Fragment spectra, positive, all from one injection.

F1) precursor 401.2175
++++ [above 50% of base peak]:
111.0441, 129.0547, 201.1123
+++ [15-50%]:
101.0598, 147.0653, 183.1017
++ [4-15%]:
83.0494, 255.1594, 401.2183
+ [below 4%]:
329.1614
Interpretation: The ion is C20H33O8+. RT 1.2 min.
Peak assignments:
83.0494 C5H7O+
101.0598 C5H9O2+
111.0441 C6H7O2+
129.0547 C6H9O3+
147.0653 C6H11O4+
183.1017 C10H15O3+
201.1123 C10H17O4+
255.1594 C14H23O4+
401.2183 precursor

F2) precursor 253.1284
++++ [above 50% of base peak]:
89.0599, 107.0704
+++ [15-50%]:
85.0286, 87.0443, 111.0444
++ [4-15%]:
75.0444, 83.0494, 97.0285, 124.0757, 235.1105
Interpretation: Likely formula C10H20O7 ([M+H]+, ion C10H21O7+). RT 1.2 min.
Peak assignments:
75.0444 C3H7O2+
83.0494 C5H7O+
85.0286 C4H5O2+
87.0443 C4H7O2+
89.0599 C4H9O2+
97.0285 C5H5O2+
107.0704 C4H11O3+
111.0444 C6H7O2+

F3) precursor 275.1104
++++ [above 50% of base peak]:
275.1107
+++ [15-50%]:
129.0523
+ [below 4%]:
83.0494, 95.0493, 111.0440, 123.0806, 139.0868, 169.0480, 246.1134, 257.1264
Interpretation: Likely formula C10H20O7 ([M+Na]+, ion C10H20NaO7+). RT 1.3 min.
Peak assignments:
111.0440 C6H7O2+
129.0523 C4H10NaO3+
275.1107 precursor

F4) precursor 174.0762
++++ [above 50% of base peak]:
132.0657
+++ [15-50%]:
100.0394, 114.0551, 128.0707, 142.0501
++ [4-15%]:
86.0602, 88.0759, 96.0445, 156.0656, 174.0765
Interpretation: The ion is C7H12NO4+. Class: Carboxylic acids and derivatives. RT 1.3 min.
Peak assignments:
86.0602 C4H8NO+ (loss of C3H4O3)
88.0759 C4H10NO+ (loss of C3H2O3)
96.0445 C5H6NO+ (loss of C2H6O3)
100.0394 C4H6NO2+ (loss of C3H6O2)
114.0551 C5H8NO2+ (loss of C2H4O2)
128.0707 C6H10NO2+ (loss of CH2O2)
132.0657 C5H10NO3+ (loss of C2H2O)
142.0501 C6H8NO3+ (loss of CH4O)
156.0656 C7H10NO3+ (loss of H2O)
174.0765 precursor

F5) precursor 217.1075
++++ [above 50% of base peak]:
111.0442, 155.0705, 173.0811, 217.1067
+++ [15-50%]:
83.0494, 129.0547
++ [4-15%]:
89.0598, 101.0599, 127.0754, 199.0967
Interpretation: The ion is C10H17O5+. RT 1.3 min.
Peak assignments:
83.0494 C5H7O+
89.0598 C4H9O2+
101.0599 C5H9O2+
111.0442 C6H7O2+
127.0754 C7H11O2+ (loss of C3H6O3)
129.0547 C6H9O3+ (loss of C4H8O2)
155.0705 C8H11O3+ (loss of C2H6O2)
173.0811 C8H13O4+ (loss of C2H4O)
199.0967 C10H15O4+ (loss of H2O)
217.1067 precursor

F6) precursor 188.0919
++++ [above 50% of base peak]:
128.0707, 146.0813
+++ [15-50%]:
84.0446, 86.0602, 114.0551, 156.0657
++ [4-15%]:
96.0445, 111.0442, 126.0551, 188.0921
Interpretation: The ion is C8H14NO4+. Class: Organooxygen compounds. May be an in-source fragment. RT 1.3 min.
Peak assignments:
84.0446 C4H6NO+
86.0602 C4H8NO+
96.0445 C5H6NO+ (loss of C3H8O3)
111.0442 C6H7O2+ (loss of C2H7NO2)
114.0551 C5H8NO2+ (loss of C3H6O2)
126.0551 C6H8NO2+ (loss of C2H6O2)
128.0707 C6H10NO2+ (loss of C2H4O2)
146.0813 C6H12NO3+ (loss of C2H2O)
156.0657 C7H10NO3+ (loss of CH4O)
188.0921 precursor

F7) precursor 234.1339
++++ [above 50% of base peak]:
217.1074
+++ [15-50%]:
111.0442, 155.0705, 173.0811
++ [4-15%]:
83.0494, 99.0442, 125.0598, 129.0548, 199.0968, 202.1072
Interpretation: The ion is C10H20NO5+. RT 1.3 min.
Peak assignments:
83.0494 C5H7O+
99.0442 C5H7O2+
111.0442 C6H7O2+
125.0598 C7H9O2+
129.0548 C6H9O3+
155.0705 C8H11O3+ (loss of C2H9NO2)
173.0811 C8H13O4+ (loss of C2H7NO)
199.0968 C10H15O4+ (loss of H2O + NH3)
202.1072 C9H16NO4+ (loss of CH4O)
217.1074 C10H17O5+ (loss of NH3)

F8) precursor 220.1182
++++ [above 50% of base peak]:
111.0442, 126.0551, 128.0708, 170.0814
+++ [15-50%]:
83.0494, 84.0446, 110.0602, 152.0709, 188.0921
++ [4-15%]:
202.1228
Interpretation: Likely formula C9H17NO5 ([M+H]+, ion C9H18NO5+). RT 1.3 min.
Peak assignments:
83.0494 C5H7O+
84.0446 C4H6NO+
110.0602 C6H8NO+
111.0442 C6H7O2+
126.0551 C6H8NO2+ (loss of C3H10O3)
128.0708 C6H10NO2+ (loss of C3H8O3)
152.0709 C8H10NO2+ (loss of CH8O3)
170.0814 C8H12NO3+ (loss of CH6O2)
188.0921 C8H14NO4+ (loss of CH4O)

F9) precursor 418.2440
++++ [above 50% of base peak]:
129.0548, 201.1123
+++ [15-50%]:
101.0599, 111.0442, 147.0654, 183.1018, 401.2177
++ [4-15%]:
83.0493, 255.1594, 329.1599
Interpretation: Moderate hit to (AA-BD)2 cylic, O=C1CCCCC(=O)OCCCCOC(=O)CCCCC(=O)OCCCCO1; C20H32O8 as [M+NH4]+. The formula is firmer than the structure. RT 1.3 min.
Peak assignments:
83.0493 C5H7O+
101.0599 C5H9O2+
111.0442 C6H7O2+
129.0548 C6H9O3+
147.0654 C6H11O4+
183.1018 C10H15O3+
201.1123 C10H17O4+
255.1594 C14H23O4+
401.2177 C20H33O8+ (loss of NH3)

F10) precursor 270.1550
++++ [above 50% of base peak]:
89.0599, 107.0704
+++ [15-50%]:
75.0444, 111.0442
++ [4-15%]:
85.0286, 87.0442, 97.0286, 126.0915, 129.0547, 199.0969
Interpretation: The ion is C10H24NO7+. RT 1.3 min.
Peak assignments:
75.0444 C3H7O2+
85.0286 C4H5O2+
87.0442 C4H7O2+
89.0599 C4H9O2+
97.0286 C5H5O2+
107.0704 C4H11O3+
111.0442 C6H7O2+
129.0547 C6H9O3+
199.0969 C10H15O4+ (loss of H9NO3)

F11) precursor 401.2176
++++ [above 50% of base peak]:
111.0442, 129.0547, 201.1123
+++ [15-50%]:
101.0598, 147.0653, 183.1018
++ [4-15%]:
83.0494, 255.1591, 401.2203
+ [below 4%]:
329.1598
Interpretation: The ion is C20H33O8+. RT 1.3 min.
Peak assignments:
83.0494 C5H7O+
101.0598 C5H9O2+
111.0442 C6H7O2+
129.0547 C6H9O3+
147.0653 C6H11O4+
183.1018 C10H15O3+
201.1123 C10H17O4+
255.1591 C14H23O4+
401.2203 precursor

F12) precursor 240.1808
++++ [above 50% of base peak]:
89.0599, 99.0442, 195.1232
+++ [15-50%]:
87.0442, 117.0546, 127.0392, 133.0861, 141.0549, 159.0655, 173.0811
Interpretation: Likely formula C10H22O5 ([M+NH4]+, ion C10H26NO5+). RT 1.3 min.
Peak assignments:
87.0442 C4H7O2+
89.0599 C4H9O2+
99.0442 C5H7O2+
117.0546 C5H9O3+
195.1232 C8H19O5+ (loss of C2H7N)

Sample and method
Source given for the study: environmental samples
Acquired on: Q Exactive
Study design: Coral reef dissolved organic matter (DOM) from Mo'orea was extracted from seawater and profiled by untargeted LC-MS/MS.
Setting: coral reef, Mo'orea
Method: Q Exactive LC-MS/MS, PPL extract
Material: seawater DOM (PPL extract)
Study: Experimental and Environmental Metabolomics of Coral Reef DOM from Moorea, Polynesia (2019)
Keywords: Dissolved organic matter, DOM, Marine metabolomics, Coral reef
